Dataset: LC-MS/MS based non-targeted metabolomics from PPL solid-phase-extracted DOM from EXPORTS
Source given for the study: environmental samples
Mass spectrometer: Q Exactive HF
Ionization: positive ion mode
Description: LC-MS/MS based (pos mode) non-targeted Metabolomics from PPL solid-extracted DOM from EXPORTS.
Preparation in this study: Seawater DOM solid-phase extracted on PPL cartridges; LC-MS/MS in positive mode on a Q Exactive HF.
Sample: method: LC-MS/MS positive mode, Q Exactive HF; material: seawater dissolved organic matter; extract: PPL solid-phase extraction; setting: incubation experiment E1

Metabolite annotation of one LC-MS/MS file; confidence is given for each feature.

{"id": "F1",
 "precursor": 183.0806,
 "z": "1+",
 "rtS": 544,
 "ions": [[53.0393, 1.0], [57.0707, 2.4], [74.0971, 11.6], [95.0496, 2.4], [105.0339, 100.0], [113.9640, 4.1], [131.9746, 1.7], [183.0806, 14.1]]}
Benzophenone, O=C(c1ccccc1)c1ccccc1; C13H10O, [M+H]+. No standard was run.
Peak formulas, by exact mass: m/z 183.0806 C13H11O+ precursor; m/z 105.0339 C7H5O+ benzoyl
Structure candidates for C13H10O [M+H]+, most likely first: Benzophenone, O=C(c1ccccc1)c1ccccc1: 0.96; not listed: 0.04

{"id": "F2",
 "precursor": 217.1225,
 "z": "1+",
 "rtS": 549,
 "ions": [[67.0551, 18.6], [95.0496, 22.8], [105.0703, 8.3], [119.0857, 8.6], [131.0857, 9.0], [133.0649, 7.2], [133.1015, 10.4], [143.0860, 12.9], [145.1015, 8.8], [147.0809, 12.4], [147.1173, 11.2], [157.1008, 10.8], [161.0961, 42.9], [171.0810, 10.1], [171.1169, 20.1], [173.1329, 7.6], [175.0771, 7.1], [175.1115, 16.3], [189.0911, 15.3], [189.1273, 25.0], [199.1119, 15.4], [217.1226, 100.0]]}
The ion is C14H17O2+.
Peak formulas, by exact mass: m/z 217.1226 C14H17O2+ precursor; m/z 199.1119 C14H15O+; m/z 189.1273 C13H17O+; m/z 189.0911 C12H13O2+; m/z 175.1115 C12H15O+; m/z 173.1329 C13H17+; m/z 171.1169 C13H15+; m/z 171.0810 C12H11O+; m/z 161.0961 C11H13O+; m/z 157.1008 C12H13+; m/z 147.1173 C11H15+; m/z 147.0809 C10H11O+; m/z 145.1015 C11H13+; m/z 143.0860 C11H11+; m/z 133.1015 C10H13+; m/z 133.0649 C9H9O+; m/z 131.0857 C10H11+; m/z 119.0857 C9H11+; m/z 105.0703 C8H9+; m/z 95.0496 C6H7O+; m/z 67.0551 C5H7+

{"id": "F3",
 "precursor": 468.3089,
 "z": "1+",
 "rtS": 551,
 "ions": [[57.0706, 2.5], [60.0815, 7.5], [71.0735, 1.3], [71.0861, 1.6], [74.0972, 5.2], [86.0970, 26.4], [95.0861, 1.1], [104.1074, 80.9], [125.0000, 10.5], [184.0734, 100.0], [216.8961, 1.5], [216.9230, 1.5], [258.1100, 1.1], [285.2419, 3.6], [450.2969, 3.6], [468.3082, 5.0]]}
[M+H]+ of LPC 14:0, C22H46NO7P (rule-based lipid annotation).
Peak formulas, by exact mass: m/z 468.3082 C22H47NO7P+ precursor; m/z 184.0734 C5H15NO4P+; m/z 125.0000 C2H6O4P+; m/z 104.1074 C5H14NO+; m/z 86.0970 C5H12N+; m/z 74.0972 C4H12N+; m/z 60.0815 C3H10N+

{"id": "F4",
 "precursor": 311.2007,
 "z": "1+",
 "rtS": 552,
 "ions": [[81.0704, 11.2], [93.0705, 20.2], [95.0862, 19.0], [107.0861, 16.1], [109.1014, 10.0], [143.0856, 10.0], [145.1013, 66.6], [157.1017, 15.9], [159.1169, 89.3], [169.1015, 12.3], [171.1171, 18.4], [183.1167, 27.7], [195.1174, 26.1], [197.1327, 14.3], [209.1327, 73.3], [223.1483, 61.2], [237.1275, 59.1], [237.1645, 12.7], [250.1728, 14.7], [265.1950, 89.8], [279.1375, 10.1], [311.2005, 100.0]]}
The ion is C21H27O2+.
Peak formulas, by exact mass: m/z 311.2005 C21H27O2+ precursor; m/z 265.1950 C20H25+; m/z 250.1728 C19H22+•; m/z 237.1645 C18H21+; m/z 237.1275 C17H17O+; m/z 223.1483 C17H19+; m/z 209.1327 C16H17+; m/z 197.1327 C15H17+; m/z 195.1174 C15H15+; m/z 183.1167 C14H15+; m/z 171.1171 C13H15+; m/z 169.1015 C13H13+; m/z 159.1169 C12H15+; m/z 157.1017 C12H13+; m/z 145.1013 C11H13+; m/z 143.0856 C11H11+; m/z 109.1014 C8H13+; m/z 107.0861 C8H11+; m/z 95.0862 C7H11+; m/z 93.0705 C7H9+; m/z 81.0704 C6H9+

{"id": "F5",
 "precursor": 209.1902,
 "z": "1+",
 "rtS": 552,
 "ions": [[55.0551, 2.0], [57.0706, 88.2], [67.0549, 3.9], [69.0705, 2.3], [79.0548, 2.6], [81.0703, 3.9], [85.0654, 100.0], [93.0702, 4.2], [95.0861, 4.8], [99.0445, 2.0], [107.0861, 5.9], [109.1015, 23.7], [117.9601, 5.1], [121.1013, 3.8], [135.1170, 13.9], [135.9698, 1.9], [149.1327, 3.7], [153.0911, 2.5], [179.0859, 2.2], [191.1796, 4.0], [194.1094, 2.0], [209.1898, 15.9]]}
The ion is C14H25O+.
Peak formulas, by exact mass: m/z 209.1898 C14H25O+ precursor; m/z 135.1170 C10H15+; m/z 109.1015 C8H13+; m/z 107.0861 C8H11+; m/z 95.0861 C7H11+; m/z 93.0702 C7H9+; m/z 85.0654 C5H9O+; m/z 57.0706 C4H9+
Structure candidates for C14H24O [M+H]+, most likely first: 7,11-dimethyldodeca-6,10-dien-5-one, CCCCC(=O)C=C(C)CCC=C(C)C: 0.21; 2,6,10-trimethylundeca-5,9-dien-4-one, CC(C)=CCCC(C)=CC(=O)CC(C)C: 0.03; not listed: 0.76

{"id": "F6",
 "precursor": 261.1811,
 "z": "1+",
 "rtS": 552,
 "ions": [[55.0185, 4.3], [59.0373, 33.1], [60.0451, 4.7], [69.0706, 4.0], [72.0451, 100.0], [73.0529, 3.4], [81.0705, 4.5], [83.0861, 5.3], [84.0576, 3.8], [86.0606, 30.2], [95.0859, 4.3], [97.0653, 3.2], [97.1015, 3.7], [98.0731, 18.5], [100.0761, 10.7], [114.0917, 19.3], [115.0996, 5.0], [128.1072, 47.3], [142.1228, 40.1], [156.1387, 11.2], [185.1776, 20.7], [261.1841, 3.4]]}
Ion C12H25N2O4+, likely [M+H]+ of C12H24N2O4; structure open.
Peak formulas, by exact mass: m/z 261.1841 C12H25N2O4+ precursor; m/z 156.1387 C9H18NO+; m/z 142.1228 C8H16NO+; m/z 128.1072 C7H14NO+; m/z 114.0917 C6H12NO+; m/z 100.0761 C5H10NO+; m/z 95.0859 C7H11+; m/z 86.0606 C4H8NO+; m/z 83.0861 C6H11+; m/z 81.0705 C6H9+; m/z 72.0451 C3H6NO+; m/z 69.0706 C5H9+; m/z 60.0451 C2H6NO+; m/z 55.0185 C3H3O+

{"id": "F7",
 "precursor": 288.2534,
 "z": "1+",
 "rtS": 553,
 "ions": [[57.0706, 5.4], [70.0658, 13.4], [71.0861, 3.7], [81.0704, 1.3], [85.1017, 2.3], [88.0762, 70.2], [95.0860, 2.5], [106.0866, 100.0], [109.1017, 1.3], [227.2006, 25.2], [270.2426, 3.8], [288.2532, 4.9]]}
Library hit: Lauryl diethanolamide; C16H33NO3; [M+H]+; CCCCCCCCCCCC(=O)N(CCO)CCO. Chain isomers are possible.
Peak formulas, by exact mass: m/z 288.2532 C16H34NO3+ precursor; m/z 227.2006 C14H27O2+; m/z 109.1017 C8H13+; m/z 106.0866 C4H12NO2+; m/z 95.0860 C7H11+; m/z 88.0762 C4H10NO+; m/z 85.1017 C6H13+; m/z 81.0704 C6H9+; m/z 71.0861 C5H11+; m/z 70.0658 C4H8N+; m/z 57.0706 C4H9+

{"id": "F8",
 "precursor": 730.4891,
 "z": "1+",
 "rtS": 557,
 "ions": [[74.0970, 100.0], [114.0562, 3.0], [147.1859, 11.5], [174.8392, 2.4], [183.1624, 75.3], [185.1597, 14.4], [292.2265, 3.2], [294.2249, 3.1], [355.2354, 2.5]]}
Not annotated.

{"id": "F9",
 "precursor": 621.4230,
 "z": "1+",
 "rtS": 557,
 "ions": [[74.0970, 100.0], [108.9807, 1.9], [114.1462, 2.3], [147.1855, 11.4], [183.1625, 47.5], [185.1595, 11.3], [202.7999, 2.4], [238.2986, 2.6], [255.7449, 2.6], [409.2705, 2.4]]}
Not annotated.

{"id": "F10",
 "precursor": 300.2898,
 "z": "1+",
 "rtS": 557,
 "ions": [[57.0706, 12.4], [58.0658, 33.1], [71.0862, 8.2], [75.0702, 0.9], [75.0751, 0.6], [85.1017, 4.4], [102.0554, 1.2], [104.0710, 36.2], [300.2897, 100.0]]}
The ion is C18H38NO2+.
Peak formulas, by exact mass: m/z 300.2897 C18H38NO2+ precursor; m/z 104.0710 C4H10NO2+; m/z 85.1017 C6H13+; m/z 71.0862 C5H11+; m/z 58.0658 C3H8N+; m/z 57.0706 C4H9+
Structure candidates, most likely first: laurcetium, CCCCCCCCCCCC[N+](C)(C)CC(=O)OCC as [M]+: 0.06; carboxymethyl-dimethyl-tetradecylazanium, CCCCCCCCCCCCCC[N+](C)(C)CC(=O)O as [M+H]+: 0.04; not listed: 0.90

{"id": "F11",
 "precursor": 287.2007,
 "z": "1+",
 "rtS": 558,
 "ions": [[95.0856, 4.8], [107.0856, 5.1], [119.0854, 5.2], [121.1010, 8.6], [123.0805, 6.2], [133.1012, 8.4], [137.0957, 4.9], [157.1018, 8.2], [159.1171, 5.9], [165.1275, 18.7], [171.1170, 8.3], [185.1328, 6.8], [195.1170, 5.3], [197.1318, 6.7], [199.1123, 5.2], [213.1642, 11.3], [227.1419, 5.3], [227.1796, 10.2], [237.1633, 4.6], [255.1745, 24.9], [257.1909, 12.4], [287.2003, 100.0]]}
The ion is C19H27O2+.
Peak formulas, by exact mass: m/z 287.2003 C19H27O2+ precursor; m/z 257.1909 C18H25O+; m/z 255.1745 C18H23O+; m/z 227.1796 C17H23+; m/z 213.1642 C16H21+; m/z 199.1123 C14H15O+; m/z 185.1328 C14H17+; m/z 171.1170 C13H15+; m/z 165.1275 C11H17O+; m/z 159.1171 C12H15+; m/z 157.1018 C12H13+; m/z 137.0957 C9H13O+; m/z 133.1012 C10H13+; m/z 123.0805 C8H11O+; m/z 121.1010 C9H13+; m/z 119.0854 C9H11+; m/z 107.0856 C8H11+; m/z 95.0856 C7H11+

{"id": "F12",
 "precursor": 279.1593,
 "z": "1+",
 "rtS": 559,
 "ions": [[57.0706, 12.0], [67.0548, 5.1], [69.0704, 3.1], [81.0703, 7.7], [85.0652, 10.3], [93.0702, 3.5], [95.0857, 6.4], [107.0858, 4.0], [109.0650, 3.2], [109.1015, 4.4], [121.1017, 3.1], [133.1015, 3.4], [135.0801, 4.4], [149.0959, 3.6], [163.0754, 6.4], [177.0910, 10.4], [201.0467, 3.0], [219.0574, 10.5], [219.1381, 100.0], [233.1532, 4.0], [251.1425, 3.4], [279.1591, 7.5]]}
The ion is C16H23O4+.
Peak formulas, by exact mass: m/z 279.1591 C16H23O4+ precursor; m/z 219.1381 C14H19O2+; m/z 177.0910 C11H13O2+; m/z 163.0754 C10H11O2+; m/z 135.0801 C9H11O+; m/z 109.1015 C8H13+; m/z 95.0857 C7H11+; m/z 85.0652 C5H9O+; m/z 81.0703 C6H9+; m/z 67.0548 C5H7+; m/z 57.0706 C4H9+

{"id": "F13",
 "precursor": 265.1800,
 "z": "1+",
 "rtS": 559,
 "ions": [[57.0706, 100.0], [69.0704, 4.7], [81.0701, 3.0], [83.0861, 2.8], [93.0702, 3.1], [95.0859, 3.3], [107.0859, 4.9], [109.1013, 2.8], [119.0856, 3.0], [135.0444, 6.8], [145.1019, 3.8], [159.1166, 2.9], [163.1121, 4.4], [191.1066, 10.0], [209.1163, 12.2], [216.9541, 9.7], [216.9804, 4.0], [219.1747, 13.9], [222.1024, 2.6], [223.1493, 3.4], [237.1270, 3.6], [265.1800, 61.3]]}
Ion C16H25O3+, likely [M+H]+ of C16H24O3; structure open.
Peak formulas, by exact mass: m/z 265.1800 C16H25O3+ precursor; m/z 219.1747 C15H23O+; m/z 191.1066 C12H15O2+; m/z 163.1121 C11H15O+; m/z 135.0444 C8H7O2+; m/z 107.0859 C8H11+; m/z 69.0704 C5H9+; m/z 57.0706 C4H9+
Structure candidates for C16H24O3 [M+H]+, most likely first: 2-(3,5-ditert-butyl-4-hydroxyphenyl)acetic acid, CC(C)(C)c1cc(CC(=O)O)cc(C(C)(C)C)c1O: 0.16; 1-(3,5-ditert-butyl-4-hydroxyphenyl)-2-hydroxyethanone, CC(C)(C)c1cc(C(=O)CO)cc(C(C)(C)C)c1O (in silico): 0.03; not listed: 0.81

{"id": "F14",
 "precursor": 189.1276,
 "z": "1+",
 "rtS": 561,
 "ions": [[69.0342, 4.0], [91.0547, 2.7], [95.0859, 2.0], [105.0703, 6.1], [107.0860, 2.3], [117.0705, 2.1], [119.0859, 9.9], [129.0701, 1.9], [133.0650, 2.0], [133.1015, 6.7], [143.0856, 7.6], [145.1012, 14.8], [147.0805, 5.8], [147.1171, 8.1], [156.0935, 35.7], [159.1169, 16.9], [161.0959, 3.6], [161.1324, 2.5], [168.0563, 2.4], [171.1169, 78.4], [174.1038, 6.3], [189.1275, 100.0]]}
The ion is C13H17O+.
Peak formulas, by exact mass: m/z 189.1275 C13H17O+ precursor; m/z 171.1169 C13H15+; m/z 161.0959 C11H13O+; m/z 159.1169 C12H15+; m/z 156.0935 C12H12+•; m/z 147.1171 C11H15+; m/z 147.0805 C10H11O+; m/z 145.1012 C11H13+; m/z 143.0856 C11H11+; m/z 133.1015 C10H13+; m/z 119.0859 C9H11+; m/z 105.0703 C8H9+; m/z 69.0342 C4H5O+

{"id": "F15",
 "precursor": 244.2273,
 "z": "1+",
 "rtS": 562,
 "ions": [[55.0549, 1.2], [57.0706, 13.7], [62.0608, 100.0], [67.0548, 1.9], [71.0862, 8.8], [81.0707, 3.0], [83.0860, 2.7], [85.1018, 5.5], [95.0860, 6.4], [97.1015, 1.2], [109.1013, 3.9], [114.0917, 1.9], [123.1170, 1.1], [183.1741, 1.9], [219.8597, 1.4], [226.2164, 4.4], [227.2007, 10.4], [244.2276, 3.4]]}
[M+H]+ of C14H29NO2: N-lauroylethanolamine, CCCCCCCCCCCC(=O)NCCO, or an isomer much like it.
Peak formulas, by exact mass: m/z 244.2276 C14H30NO2+ precursor; m/z 227.2007 C14H27O2+; m/z 226.2164 C14H28NO+; m/z 95.0860 C7H11+; m/z 85.1018 C6H13+; m/z 71.0862 C5H11+; m/z 62.0608 C2H8NO+; m/z 57.0706 C4H9+
Structure candidates for C14H29NO2 [M+H]+, most likely first: N-lauroylethanolamine, CCCCCCCCCCCC(=O)NCCO: 0.93; not listed: 0.07

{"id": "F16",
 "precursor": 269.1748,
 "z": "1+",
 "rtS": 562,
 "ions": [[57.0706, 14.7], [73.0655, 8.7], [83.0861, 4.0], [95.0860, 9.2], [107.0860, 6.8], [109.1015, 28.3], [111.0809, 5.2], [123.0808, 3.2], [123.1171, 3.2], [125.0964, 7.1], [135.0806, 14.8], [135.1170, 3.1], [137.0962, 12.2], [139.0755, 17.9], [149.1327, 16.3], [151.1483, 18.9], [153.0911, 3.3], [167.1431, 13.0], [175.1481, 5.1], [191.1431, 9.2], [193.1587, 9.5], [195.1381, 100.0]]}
Ion C15H25O4+, likely [M+H]+ of C15H24O4; structure open.
Peak formulas, by exact mass: m/z 195.1381 C12H19O2+; m/z 193.1587 C13H21O+; m/z 191.1431 C13H19O+; m/z 175.1481 C13H19+; m/z 167.1431 C11H19O+; m/z 151.1483 C11H19+; m/z 149.1327 C11H17+; m/z 139.0755 C8H11O2+; m/z 137.0962 C9H13O+; m/z 135.0806 C9H11O+; m/z 125.0964 C8H13O+; m/z 111.0809 C7H11O+; m/z 109.1015 C8H13+; m/z 107.0860 C8H11+; m/z 95.0860 C7H11+; m/z 73.0655 C4H9O+; m/z 57.0706 C4H9+

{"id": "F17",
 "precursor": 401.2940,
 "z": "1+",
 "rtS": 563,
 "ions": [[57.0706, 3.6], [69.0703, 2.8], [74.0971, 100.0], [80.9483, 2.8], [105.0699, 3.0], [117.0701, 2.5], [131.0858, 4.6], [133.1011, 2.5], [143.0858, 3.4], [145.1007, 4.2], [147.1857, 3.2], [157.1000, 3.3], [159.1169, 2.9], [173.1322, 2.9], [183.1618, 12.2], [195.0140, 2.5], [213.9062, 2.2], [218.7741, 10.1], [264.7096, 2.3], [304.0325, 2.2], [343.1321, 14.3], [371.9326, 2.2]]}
No confident match or formula.

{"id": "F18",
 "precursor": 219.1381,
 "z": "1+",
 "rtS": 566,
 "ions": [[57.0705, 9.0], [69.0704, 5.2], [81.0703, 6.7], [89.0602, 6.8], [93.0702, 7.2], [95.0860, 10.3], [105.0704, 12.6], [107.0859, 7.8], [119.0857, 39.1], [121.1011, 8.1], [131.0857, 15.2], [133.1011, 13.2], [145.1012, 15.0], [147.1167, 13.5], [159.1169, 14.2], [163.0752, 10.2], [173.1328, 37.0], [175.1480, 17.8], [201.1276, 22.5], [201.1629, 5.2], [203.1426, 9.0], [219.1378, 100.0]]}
The ion is C14H19O2+.
Peak formulas, by exact mass: m/z 219.1378 C14H19O2+ precursor; m/z 201.1276 C14H17O+; m/z 175.1480 C13H19+; m/z 173.1328 C13H17+; m/z 163.0752 C10H11O2+; m/z 159.1169 C12H15+; m/z 147.1167 C11H15+; m/z 145.1012 C11H13+; m/z 133.1011 C10H13+; m/z 131.0857 C10H11+; m/z 121.1011 C9H13+; m/z 119.0857 C9H11+; m/z 107.0859 C8H11+; m/z 105.0704 C8H9+; m/z 95.0860 C7H11+; m/z 93.0702 C7H9+; m/z 81.0703 C6H9+; m/z 69.0704 C5H9+; m/z 57.0705 C4H9+

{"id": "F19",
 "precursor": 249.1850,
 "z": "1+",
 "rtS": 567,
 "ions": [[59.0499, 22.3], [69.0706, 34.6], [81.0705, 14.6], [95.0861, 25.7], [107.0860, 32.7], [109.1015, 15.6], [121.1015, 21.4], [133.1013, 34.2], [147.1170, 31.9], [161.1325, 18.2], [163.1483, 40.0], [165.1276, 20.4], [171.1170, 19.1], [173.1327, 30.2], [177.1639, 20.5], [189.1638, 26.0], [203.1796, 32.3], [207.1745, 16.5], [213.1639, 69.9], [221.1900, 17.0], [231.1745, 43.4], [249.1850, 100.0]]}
The ion is C16H25O2+.
Peak formulas, by exact mass: m/z 249.1850 C16H25O2+ precursor; m/z 231.1745 C16H23O+; m/z 221.1900 C15H25O+; m/z 213.1639 C16H21+; m/z 207.1745 C14H23O+; m/z 203.1796 C15H23+; m/z 189.1638 C14H21+; m/z 177.1639 C13H21+; m/z 173.1327 C13H17+; m/z 171.1170 C13H15+; m/z 165.1276 C11H17O+; m/z 163.1483 C12H19+; m/z 161.1325 C12H17+; m/z 147.1170 C11H15+; m/z 133.1013 C10H13+; m/z 121.1015 C9H13+; m/z 109.1015 C8H13+; m/z 107.0860 C8H11+; m/z 95.0861 C7H11+; m/z 81.0705 C6H9+; m/z 69.0706 C5H9+; m/z 59.0499 C3H7O+

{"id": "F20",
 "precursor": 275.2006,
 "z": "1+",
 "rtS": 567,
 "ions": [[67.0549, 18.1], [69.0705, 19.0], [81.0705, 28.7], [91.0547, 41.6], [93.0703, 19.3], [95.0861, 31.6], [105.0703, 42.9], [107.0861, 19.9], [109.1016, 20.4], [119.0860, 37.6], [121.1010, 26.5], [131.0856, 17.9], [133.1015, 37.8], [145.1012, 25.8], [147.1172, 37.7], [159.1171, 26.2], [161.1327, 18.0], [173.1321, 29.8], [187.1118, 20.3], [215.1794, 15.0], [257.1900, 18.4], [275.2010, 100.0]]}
The ion is C18H27O2+. Likely class: Fatty Acyls.
Peak formulas, by exact mass: m/z 275.2010 C18H27O2+ precursor; m/z 257.1900 C18H25O+; m/z 215.1794 C16H23+; m/z 187.1118 C13H15O+; m/z 173.1321 C13H17+; m/z 161.1327 C12H17+; m/z 159.1171 C12H15+; m/z 147.1172 C11H15+; m/z 145.1012 C11H13+; m/z 133.1015 C10H13+; m/z 131.0856 C10H11+; m/z 121.1010 C9H13+; m/z 119.0860 C9H11+; m/z 109.1016 C8H13+; m/z 107.0861 C8H11+; m/z 105.0703 C8H9+; m/z 95.0861 C7H11+; m/z 93.0703 C7H9+; m/z 91.0547 C7H7+; m/z 81.0705 C6H9+; m/z 69.0705 C5H9+; m/z 67.0549 C5H7+

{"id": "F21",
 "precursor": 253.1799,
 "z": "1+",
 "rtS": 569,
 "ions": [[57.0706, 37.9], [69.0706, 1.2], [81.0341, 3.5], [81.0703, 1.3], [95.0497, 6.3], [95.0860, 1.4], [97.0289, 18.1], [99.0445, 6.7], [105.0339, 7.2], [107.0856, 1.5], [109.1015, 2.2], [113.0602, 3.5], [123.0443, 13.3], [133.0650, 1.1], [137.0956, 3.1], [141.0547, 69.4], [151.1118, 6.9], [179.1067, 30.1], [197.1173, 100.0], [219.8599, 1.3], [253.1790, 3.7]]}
Ion C15H25O3+, likely [M+H]+ of C15H24O3; structure open.
Peak formulas, by exact mass: m/z 253.1790 C15H25O3+ precursor; m/z 197.1173 C11H17O3+; m/z 179.1067 C11H15O2+; m/z 151.1118 C10H15O+; m/z 141.0547 C7H9O3+; m/z 123.0443 C7H7O2+; m/z 105.0339 C7H5O+; m/z 99.0445 C5H7O2+; m/z 97.0289 C5H5O2+; m/z 95.0497 C6H7O+; m/z 57.0706 C4H9+
Structure candidates for C15H24O3 [M+H]+, most likely first: 5,7-ditert-butyl-8-oxabicyclo[3.2.1]octane-3,6-dione, CC(C)(C)C1C(=O)C2(C(C)(C)C)CC(=O)CC1O2: 0.09; CC(C)(C)CC(=O)C=CC=CC(=O)OC(C)(C)C (in silico): 0.04; not listed: 0.87

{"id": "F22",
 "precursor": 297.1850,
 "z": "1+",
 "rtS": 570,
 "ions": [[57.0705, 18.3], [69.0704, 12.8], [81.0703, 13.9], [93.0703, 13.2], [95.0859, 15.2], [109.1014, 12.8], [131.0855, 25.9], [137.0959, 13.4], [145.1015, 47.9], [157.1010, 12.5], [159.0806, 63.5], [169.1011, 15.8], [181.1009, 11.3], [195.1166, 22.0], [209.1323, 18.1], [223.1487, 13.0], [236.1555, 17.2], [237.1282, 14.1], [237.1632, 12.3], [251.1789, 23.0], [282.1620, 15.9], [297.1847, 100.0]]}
The ion is C20H25O2+.
Peak formulas, by exact mass: m/z 297.1847 C20H25O2+ precursor; m/z 282.1620 C19H22O2+•; m/z 237.1282 C17H17O+; m/z 223.1487 C17H19+; m/z 209.1323 C16H17+; m/z 195.1166 C15H15+; m/z 181.1009 C14H13+; m/z 169.1011 C13H13+; m/z 159.0806 C11H11O+; m/z 157.1010 C12H13+; m/z 145.1015 C11H13+; m/z 137.0959 C9H13O+; m/z 131.0855 C10H11+; m/z 109.1014 C8H13+; m/z 95.0859 C7H11+; m/z 93.0703 C7H9+; m/z 81.0703 C6H9+; m/z 69.0704 C5H9+; m/z 57.0705 C4H9+

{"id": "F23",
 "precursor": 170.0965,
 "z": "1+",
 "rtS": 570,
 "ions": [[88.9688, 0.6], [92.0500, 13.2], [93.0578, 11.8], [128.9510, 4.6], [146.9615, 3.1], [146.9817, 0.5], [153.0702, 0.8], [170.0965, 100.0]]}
The ion is C12H12N+.
Peak formulas, by exact mass: m/z 170.0965 C12H12N+ precursor; m/z 153.0702 C12H9+; m/z 93.0578 C6H7N+•; m/z 92.0500 C6H6N+

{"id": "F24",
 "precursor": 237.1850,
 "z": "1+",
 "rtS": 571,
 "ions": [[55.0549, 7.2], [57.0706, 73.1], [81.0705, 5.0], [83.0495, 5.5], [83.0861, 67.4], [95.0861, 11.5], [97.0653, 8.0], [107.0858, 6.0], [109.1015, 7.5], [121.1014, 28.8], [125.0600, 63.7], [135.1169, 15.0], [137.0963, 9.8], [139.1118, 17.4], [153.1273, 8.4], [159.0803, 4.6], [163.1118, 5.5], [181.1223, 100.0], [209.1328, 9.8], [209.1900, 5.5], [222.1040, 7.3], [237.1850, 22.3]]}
Ion C15H25O2+, likely [M+H]+ of C15H24O2; structure open. Likely class: Prenol lipids.
Peak formulas, by exact mass: m/z 237.1850 C15H25O2+ precursor; m/z 209.1900 C14H25O+; m/z 181.1223 C11H17O2+; m/z 163.1118 C11H15O+; m/z 153.1273 C10H17O+; m/z 139.1118 C9H15O+; m/z 137.0963 C9H13O+; m/z 135.1169 C10H15+; m/z 125.0600 C7H9O2+; m/z 121.1014 C9H13+; m/z 109.1015 C8H13+; m/z 107.0858 C8H11+; m/z 97.0653 C6H9O+; m/z 95.0861 C7H11+; m/z 83.0861 C6H11+; m/z 83.0495 C5H7O+; m/z 81.0705 C6H9+; m/z 57.0706 C4H9+; m/z 55.0549 C4H7+

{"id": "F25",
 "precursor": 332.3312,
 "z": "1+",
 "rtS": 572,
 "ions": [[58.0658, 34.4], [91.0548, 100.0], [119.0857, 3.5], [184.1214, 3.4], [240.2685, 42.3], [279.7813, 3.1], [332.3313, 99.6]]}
[M]+ of C23H42N: Benzyl-dimethyl-tetradecylammonium, CCCCCCCCCCCCCC[N+](C)(C)Cc1ccccc1, or an isomer much like it. Likely class: Benzene and substituted derivatives.
Peak formulas, by exact mass: m/z 332.3313 C23H42N+ precursor; m/z 240.2685 C16H34N+; m/z 91.0548 C7H7+; m/z 58.0658 C3H8N+
Structure candidates for C23H42N [M]+, most likely first: Benzyl-dimethyl-tetradecylammonium, CCCCCCCCCCCCCC[N+](C)(C)Cc1ccccc1: 0.96; not listed: 0.04
